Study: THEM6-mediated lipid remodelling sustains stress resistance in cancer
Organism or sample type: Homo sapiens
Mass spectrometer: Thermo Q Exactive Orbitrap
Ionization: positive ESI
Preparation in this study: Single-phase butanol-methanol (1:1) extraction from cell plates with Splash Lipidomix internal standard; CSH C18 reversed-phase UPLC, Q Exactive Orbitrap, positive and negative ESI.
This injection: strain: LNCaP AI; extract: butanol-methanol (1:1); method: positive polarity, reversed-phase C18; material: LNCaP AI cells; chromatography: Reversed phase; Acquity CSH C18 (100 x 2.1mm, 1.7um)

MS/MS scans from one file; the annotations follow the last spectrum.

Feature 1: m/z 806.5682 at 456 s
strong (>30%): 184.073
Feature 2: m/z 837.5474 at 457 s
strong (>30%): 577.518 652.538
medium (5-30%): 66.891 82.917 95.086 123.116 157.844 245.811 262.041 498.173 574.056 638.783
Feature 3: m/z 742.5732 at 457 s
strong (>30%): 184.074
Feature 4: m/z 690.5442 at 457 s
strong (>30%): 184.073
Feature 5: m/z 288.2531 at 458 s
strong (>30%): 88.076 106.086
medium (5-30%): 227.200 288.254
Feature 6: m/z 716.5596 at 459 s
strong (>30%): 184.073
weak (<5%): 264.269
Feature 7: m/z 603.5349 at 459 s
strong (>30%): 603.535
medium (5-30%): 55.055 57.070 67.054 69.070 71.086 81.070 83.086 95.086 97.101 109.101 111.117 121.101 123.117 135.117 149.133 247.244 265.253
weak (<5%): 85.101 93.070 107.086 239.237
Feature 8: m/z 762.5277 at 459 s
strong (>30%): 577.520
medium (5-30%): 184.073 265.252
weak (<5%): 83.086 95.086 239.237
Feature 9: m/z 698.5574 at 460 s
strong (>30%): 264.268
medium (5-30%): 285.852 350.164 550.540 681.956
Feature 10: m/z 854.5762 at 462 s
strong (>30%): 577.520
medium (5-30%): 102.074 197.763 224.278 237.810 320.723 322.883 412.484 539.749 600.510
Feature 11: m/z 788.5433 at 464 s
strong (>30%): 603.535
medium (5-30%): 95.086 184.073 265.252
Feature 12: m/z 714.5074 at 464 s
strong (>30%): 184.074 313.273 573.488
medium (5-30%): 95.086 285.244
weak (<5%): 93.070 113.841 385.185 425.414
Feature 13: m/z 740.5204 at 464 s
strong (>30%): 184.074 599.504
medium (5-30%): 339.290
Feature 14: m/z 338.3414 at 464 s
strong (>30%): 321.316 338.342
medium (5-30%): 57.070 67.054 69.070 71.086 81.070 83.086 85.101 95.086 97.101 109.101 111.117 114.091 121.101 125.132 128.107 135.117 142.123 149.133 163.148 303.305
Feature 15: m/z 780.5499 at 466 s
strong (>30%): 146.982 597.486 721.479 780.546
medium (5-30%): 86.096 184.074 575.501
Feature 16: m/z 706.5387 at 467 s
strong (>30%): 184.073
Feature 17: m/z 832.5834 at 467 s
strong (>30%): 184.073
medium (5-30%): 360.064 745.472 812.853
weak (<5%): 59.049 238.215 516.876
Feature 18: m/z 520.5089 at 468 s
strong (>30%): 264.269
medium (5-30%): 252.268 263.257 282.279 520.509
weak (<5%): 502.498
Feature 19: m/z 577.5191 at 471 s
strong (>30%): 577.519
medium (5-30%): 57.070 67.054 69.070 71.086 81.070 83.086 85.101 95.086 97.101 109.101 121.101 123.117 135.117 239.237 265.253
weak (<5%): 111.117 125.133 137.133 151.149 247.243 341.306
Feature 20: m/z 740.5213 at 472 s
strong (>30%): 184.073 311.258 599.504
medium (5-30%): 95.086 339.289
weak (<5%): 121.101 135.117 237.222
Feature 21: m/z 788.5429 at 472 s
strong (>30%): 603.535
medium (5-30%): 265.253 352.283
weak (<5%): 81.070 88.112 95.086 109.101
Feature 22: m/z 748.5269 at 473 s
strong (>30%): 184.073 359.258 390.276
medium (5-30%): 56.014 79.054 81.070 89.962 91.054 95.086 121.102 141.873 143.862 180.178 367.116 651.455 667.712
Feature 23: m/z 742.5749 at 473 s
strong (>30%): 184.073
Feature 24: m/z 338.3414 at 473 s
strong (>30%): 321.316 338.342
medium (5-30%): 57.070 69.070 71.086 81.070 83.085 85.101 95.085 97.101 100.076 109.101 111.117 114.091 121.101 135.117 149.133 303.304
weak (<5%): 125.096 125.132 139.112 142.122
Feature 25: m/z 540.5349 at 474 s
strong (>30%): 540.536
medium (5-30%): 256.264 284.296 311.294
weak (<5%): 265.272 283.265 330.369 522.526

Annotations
1 (806.5682): Level 3: PC 38:6 | C46H80NO8P | [M+H]+.
Annotated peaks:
184.073 C5H15NO4P+
2 (837.5474): C43H82O13P+; most likely C43H81O13P as [M+H]+. No structure assigned. Class: Glycerophospholipids. Estimated probability 0.90.
Annotated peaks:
95.086 C7H11+
123.116 C9H15+
577.518 C37H69O4+
3 (742.5732): ether phosphatidylcholine; PC O-34:3; C42H80NO7P; [M+H]+. Only the total of carbons and double bonds is known.
Annotated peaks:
184.074 C5H15NO4P+
4 (690.5442): Lipid: PC O-30:1 (C38H76NO7P, [M+H]+). Sum composition; the individual chains are not resolved.
Annotated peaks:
184.073 C5H15NO4P+
5 (288.2531): Lauryl diethanolamide, CCCCCCCCCCCC(=O)N(CCO)CCO or a close isomer (C16H33NO3, [M+H]+). Class: Fatty Acyls. Estimated probability 0.99.
Candidates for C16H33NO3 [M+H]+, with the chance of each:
Lauryl diethanolamide, CCCCCCCCCCCC(=O)N(CCO)CCO: 16%
other: 84%
Annotated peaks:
88.076 C4H10NO+
106.086 C4H12NO2+
227.200 C14H27O2+ (C2H7NO lost)
288.254 C16H34NO3+ precursor
6 (716.5596): Lipid PC O-32:2 (C40H78NO7P, [M+H]+); chains and positions are not fixed. Estimated probability 0.91.
Annotated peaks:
184.073 C5H15NO4P+
264.269 C18H34N+
7 (603.5349): Ion formula C39H71O4+; adduct and structure open. Class: Glycerolipids.
Annotated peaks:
55.055 C4H7+
57.070 C4H9+
67.054 C5H7+
69.070 C5H9+
71.086 C5H11+
81.070 C6H9+
83.086 C6H11+
85.101 C6H13+
93.070 C7H9+
95.086 C7H11+
97.101 C7H13+
107.086 C8H11+
109.101 C8H13+
111.117 C8H15+
121.101 C9H13+
123.117 C9H15+
135.117 C10H15+
149.133 C11H17+
239.237 C16H31O+
265.253 C18H33O+
603.535 C39H71O4+ precursor
8 (762.5277): Level 3: PS 34:1 | C40H76NO10P | [M+H]+.
Annotated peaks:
83.086 C6H11+
95.086 C7H11+
239.237 C16H31O+
265.252 C18H33O+
577.520 C37H69O4+
9 (698.5574): HexCer 18:1;O2/16:1, C40H75NO8, [M+H]+; hexosylceramide by its class-specific fragments.
Annotated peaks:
264.268 C18H34N+
10 (854.5762): PI 34:1, C43H81O13P, [M+NH4]+; phosphatidylinositol by its class-specific fragments.
Annotated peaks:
577.520 C37H69O4+
600.510 C35H71NO4P+
11 (788.5433): Lipid: PS 36:2 (C42H78NO10P, [M+H]+).
Annotated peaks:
95.086 C7H11+
265.252 C18H33O+
603.535 C39H71O4+
12 (714.5074): Ion formula C39H73NO8P+; adduct and structure open. Class: Glycerophospholipids.
Annotated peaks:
93.070 C7H9+
95.086 C7H11+
184.074 C5H15NO4P+
285.244 C17H33O3+
313.273 C19H37O3+
425.414 C31H53+
573.488 C37H65O4+
13 (740.5204): Ion formula C41H75NO8P+; adduct and structure open. Class: Glycerophospholipids. Estimated probability 1.00.
Annotated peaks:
184.074 C5H15NO4P+
339.290 C21H39O3+
599.504 C39H67O4+
14 (338.3414): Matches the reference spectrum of FA 22:1 amide: C22H43NO, ion [M+H]+.
Annotated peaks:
57.070 C4H9+
67.054 C5H7+
69.070 C5H9+
71.086 C5H11+
81.070 C6H9+
83.086 C6H11+
85.101 C6H13+
95.086 C7H11+
97.101 C7H13+
109.101 C8H13+
111.117 C8H15+
114.091 C6H12NO+
121.101 C9H13+
125.132 C9H17+
128.107 C7H14NO+
135.117 C10H15+
142.123 C8H16NO+
149.133 C11H17+
163.148 C12H19+
303.305 C22H39+ (H2O + NH3 lost)
321.316 C22H41O+ (NH3 lost)
338.342 C22H44NO+ precursor
15 (780.5499): C42H80NNaO8P+; most likely C42H80NO8P as [M+Na]+. No structure assigned. Class: Glycerophospholipids. Estimated probability 0.98.
Annotated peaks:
86.096 C5H12N+
146.982 C2H5NaO4P+
575.501 C35H68NaO4+
721.479 C39H71NaO8P+ (C3H9N lost)
780.546 C42H80NNaO8P+ precursor
16 (706.5387): C38H77NO8P+; most likely C38H76NO8P as [M+H]+. No structure assigned. Class: Glycerophospholipids. Estimated probability 0.97.
Annotated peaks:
184.073 C5H15NO4P+
17 (832.5834): [M+H]+ of PC 40:7, C48H82NO8P (rule-based lipid annotation). Sum composition; the individual chains are not resolved.
Annotated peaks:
59.049 C3H7O+
184.073 C5H15NO4P+
18 (520.5089): Ion formula C34H66NO2+; adduct and structure open. Class: Sphingolipids.
Annotated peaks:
252.268 C17H34N+
264.269 C18H34N+
282.279 C18H36NO+
502.498 C34H64NO+ (H2O lost)
520.509 C34H66NO2+ precursor
19 (577.5191): Ion formula C37H69O4+; adduct and structure open. Class: Glycerolipids.
Annotated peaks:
57.070 C4H9+
67.054 C5H7+
69.070 C5H9+
71.086 C5H11+
81.070 C6H9+
83.086 C6H11+
85.101 C6H13+
95.086 C7H11+
97.101 C7H13+
109.101 C8H13+
111.117 C8H15+
121.101 C9H13+
123.117 C9H15+
125.133 C9H17+
135.117 C10H15+
137.133 C10H17+
151.149 C11H19+
239.237 C16H31O+
247.243 C18H31+
265.253 C18H33O+
341.306 C21H41O3+
577.519 C37H69O4+ precursor
20 (740.5213): Ion formula C41H75NO8P+; adduct and structure open. Class: Glycerophospholipids. Estimated probability 1.00.
Annotated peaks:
95.086 C7H11+
121.101 C9H13+
135.117 C10H15+
184.073 C5H15NO4P+
237.222 C16H29O+
311.258 C19H35O3+
339.289 C21H39O3+
599.504 C39H67O4+
21 (788.5429): Level 3: PS 36:2 | C42H78NO10P | [M+H]+. Only the total of carbons and double bonds is known.
Annotated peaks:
81.070 C6H9+
88.112 C5H14N+
95.086 C7H11+
109.101 C8H13+
265.253 C18H33O+
603.535 C39H71O4+
22 (748.5269): Ion formula C43H75NO7P+; adduct and structure open. Class: Glycerophospholipids.
Annotated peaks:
56.014 C2H2NO+
79.054 C6H7+
81.070 C6H9+
91.054 C7H7+
95.086 C7H11+
121.102 C9H13+
184.073 C5H15NO4P+
359.258 C23H35O3+
390.276 C20H41NO4P+
651.455 C41H64O4P+ (C2H11NO3 lost)
23 (742.5749): Level 3: PC O-34:3 | C42H80NO7P | [M+H]+.
Annotated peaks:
184.073 C5H15NO4P+
24 (338.3414): [M+H]+ of FA 22:1 amide, C22H43NO; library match, given at the level the spectrum supports. Double-bond position and branching are not determined. (fatty acid amide).
Annotated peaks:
57.070 C4H9+
69.070 C5H9+
71.086 C5H11+
81.070 C6H9+
83.085 C6H11+
85.101 C6H13+
95.085 C7H11+
97.101 C7H13+
100.076 C5H10NO+
109.101 C8H13+
111.117 C8H15+
114.091 C6H12NO+
121.101 C9H13+
125.096 C8H13O+
125.132 C9H17+
135.117 C10H15+
139.112 C9H15O+
142.122 C8H16NO+
149.133 C11H17+
303.304 C22H39+ (H2O + NH3 lost)
321.316 C22H41O+ (NH3 lost)
338.342 C22H44NO+ precursor
25 (540.5349): Ion formula C34H70NO3+; adduct and structure open.
Annotated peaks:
256.264 C16H34NO+
284.296 C18H38NO+
311.294 C20H39O2+
522.526 C34H68NO2+ (H2O lost)
540.536 C34H70NO3+ precursor
